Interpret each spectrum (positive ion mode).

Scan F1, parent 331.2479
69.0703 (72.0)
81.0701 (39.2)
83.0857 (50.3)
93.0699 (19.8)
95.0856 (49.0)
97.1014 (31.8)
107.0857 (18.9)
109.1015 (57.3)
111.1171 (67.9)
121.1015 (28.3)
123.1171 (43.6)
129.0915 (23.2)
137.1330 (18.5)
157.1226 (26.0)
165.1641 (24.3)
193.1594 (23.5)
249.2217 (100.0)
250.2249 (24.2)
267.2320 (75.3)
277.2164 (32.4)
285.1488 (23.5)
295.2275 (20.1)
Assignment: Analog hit: bempedoic acid | CC(C)(CCCCCC(O)CCCCCC(C)(C)C(=O)O)C(=O)O | [M+H]+ | delta -14.0157 | -CH2. Ion C18H35O5+, neutral C18H34O5. Probably one CH2 fewer (demethylated form or lower homolog); the site is not known. The scaffold is a hypothesis. Elutes at 259 s.
Peak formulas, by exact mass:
  69.0703 C5H9+
  81.0701 C6H9+
  83.0857 C6H11+
  93.0699 C7H9+
  95.0856 C7H11+
  97.1014 C7H13+
  107.0857 C8H11+
  109.1015 C8H13+
  111.1171 C8H15+
  121.1015 C9H13+
  123.1171 C9H15+
  137.1330 C10H17+
  165.1641 C12H21+
  249.2217 C17H29O+
  267.2320 C17H31O2+
  277.2164 C18H29O2+
  295.2275 C18H31O3+

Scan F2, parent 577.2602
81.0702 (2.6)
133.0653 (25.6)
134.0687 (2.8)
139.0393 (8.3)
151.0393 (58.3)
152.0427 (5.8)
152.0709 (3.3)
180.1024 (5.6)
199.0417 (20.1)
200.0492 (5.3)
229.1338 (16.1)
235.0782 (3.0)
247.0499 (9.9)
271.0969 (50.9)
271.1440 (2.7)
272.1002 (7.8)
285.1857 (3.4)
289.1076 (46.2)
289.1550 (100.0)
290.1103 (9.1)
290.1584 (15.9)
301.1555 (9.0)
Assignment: Not annotated. Elutes at 263 s.

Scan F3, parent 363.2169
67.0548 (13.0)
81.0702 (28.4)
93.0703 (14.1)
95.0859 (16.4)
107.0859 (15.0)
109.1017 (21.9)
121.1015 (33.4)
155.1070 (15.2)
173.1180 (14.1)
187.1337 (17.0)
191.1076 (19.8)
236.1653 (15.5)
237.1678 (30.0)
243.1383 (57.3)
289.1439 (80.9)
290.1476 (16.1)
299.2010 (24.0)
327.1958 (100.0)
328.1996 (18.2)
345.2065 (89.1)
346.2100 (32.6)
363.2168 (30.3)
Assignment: C21H31O5+; most likely C21H30O5 as [M+H]+. No structure assigned. Elutes at 264 s.
Peak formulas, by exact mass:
  67.0548 C5H7+
  81.0702 C6H9+
  93.0703 C7H9+
  95.0859 C7H11+
  107.0859 C8H11+
  109.1017 C8H13+
  121.1015 C9H13+
  155.1070 C9H15O2+
  173.1180 C9H17O3+
  187.1337 C10H19O3+
  191.1076 C12H15O2+
  243.1383 C16H19O2+
  289.1439 C17H21O4+
  299.2010 C20H27O2+
  327.1958 C21H27O3+
  345.2065 C21H29O4+
  363.2168 C21H31O5+ precursor

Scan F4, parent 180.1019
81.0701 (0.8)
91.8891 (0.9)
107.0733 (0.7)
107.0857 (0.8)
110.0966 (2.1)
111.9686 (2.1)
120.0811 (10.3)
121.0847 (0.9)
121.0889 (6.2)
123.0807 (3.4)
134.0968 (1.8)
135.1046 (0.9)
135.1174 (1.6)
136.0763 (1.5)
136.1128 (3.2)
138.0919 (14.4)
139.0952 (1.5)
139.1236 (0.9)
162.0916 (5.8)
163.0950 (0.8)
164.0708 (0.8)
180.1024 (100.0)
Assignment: Composition C10H14NO2+; not identified further. Elutes at 265 s.
Peak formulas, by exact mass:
  81.0701 C6H9+
  107.0857 C8H11+
  110.0966 C7H12N+
  120.0811 C8H10N+
  121.0889 C8H11N+•
  123.0807 C8H11O+
  134.0968 C9H12N+
  136.0763 C8H10NO+
  136.1128 C9H14N+
  138.0919 C8H12NO+
  162.0916 C10H12NO+
  164.0708 C9H10NO2+
  180.1024 C10H14NO2+ precursor

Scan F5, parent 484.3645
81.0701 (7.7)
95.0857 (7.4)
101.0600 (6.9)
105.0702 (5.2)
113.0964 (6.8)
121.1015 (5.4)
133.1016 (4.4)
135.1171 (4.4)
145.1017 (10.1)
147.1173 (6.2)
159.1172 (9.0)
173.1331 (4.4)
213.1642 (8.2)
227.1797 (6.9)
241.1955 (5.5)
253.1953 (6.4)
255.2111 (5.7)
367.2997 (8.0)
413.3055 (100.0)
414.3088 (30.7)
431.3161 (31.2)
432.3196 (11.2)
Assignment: C27H50NO6+; most likely C27H46O6 as [M+NH4]+. No structure assigned. Likely class: Steroids and steroid derivatives. Elutes at 270 s.
Peak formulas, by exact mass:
  81.0701 C6H9+
  95.0857 C7H11+
  101.0600 C5H9O2+
  105.0702 C8H9+
  113.0964 C7H13O+
  121.1015 C9H13+
  133.1016 C10H13+
  135.1171 C10H15+
  145.1017 C11H13+
  147.1173 C11H15+
  159.1172 C12H15+
  173.1331 C13H17+
  213.1642 C16H21+
  227.1797 C17H23+
  241.1955 C18H25+
  253.1953 C19H25+
  255.2111 C19H27+
  367.2997 C26H39O+
  413.3055 C27H41O3+
  431.3161 C27H43O4+
Chance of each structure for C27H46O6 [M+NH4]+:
  CC(CCC(O)C(C)C(=O)O)C1CCC2C3C(O)CC4CC(O)CCC4(C)C3CC(O)C12C 0.13
  CC(CCCC(C)(O)C(=O)O)C1CCC2C3C(O)CC4CC(O)CCC4(C)C3CC(O)C12C 0.11
  CC(CCC(O)C(C)C(=O)O)C1C(O)CC2C3C(O)CC4CC(O)CCC4(C)C3CCC21C 0.03
  not listed 0.73

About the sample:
Sample origin: Homo sapiens
Acquired on: Q Exactive
Preparation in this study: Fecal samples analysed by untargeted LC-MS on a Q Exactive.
Material: feces
Clinical group: inflammatory bowel disease
Project: IBD Stool Samples Metabolomics
Repository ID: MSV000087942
